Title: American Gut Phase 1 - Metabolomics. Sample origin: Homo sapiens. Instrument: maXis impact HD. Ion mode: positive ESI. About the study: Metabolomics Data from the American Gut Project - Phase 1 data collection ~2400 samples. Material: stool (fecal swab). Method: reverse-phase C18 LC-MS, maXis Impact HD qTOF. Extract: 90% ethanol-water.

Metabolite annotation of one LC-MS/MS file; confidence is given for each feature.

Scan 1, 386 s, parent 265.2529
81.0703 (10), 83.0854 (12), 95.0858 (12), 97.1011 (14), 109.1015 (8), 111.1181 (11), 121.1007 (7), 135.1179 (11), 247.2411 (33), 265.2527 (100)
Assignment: Ion formula C18H33O+; adduct and structure open. Likely class: Fatty Acyls. Estimated probability 1.00.
Fragment ions: 81.0703 C6H9+; 83.0854 C6H11+; 95.0858 C7H11+; 97.1011 C7H13+; 109.1015 C8H13+; 121.1007 C9H13+; 247.2411 C18H31+ loss of H2O; 265.2527 C18H33O+ (precursor)

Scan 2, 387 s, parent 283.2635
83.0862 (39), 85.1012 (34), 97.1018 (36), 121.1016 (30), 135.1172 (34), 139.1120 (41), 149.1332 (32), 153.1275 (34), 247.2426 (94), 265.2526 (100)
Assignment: Ion formula C18H35O2+; adduct and structure open. Estimated probability 1.00.
Fragment ions: 83.0862 C6H11+; 85.1012 C6H13+; 97.1018 C7H13+; 121.1016 C9H13+; 135.1172 C10H15+; 139.1120 C9H15O+; 153.1275 C10H17O+; 247.2426 C18H31+ loss of 2 H2O; 265.2526 C18H33O+ loss of H2O

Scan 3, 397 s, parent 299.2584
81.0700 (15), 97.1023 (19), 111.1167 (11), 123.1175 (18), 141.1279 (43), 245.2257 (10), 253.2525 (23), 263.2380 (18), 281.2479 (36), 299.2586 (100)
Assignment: Ion formula C18H35O3+; adduct and structure open. Estimated probability 1.00.
Fragment ions: 81.0700 C6H9+; 111.1167 C8H15+; 123.1175 C9H15+; 141.1279 C9H17O+; 245.2257 C18H29+ loss of 3 H2O; 253.2525 C17H33O+ loss of CH2O2; 263.2380 C18H31O+ loss of 2 H2O; 281.2479 C18H33O2+ loss of H2O; 299.2586 C18H35O3+ (precursor)

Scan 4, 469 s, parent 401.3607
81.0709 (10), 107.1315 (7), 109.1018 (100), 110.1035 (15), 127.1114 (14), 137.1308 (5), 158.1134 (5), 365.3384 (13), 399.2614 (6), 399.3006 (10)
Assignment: Ion formula C24H49O4+; adduct and structure open. Another ion of the same compound would help confirm this. Estimated probability 0.94.
Fragment ions: 109.1018 C8H13+; 127.1114 C8H15O+; 365.3384 C24H45O2+ loss of 2 H2O

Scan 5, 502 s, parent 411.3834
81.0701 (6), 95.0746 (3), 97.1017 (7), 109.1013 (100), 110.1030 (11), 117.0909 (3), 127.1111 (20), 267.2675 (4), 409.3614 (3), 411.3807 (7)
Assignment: Ion formula C26H51O3+; adduct and structure open. Likely class: Fatty Acyls. Estimated probability 1.00.
Fragment ions: 81.0701 C6H9+; 97.1017 C7H13+; 109.1013 C8H13+; 127.1111 C8H15O+; 267.2675 C18H35O+; 411.3807 C26H51O3+ (precursor)
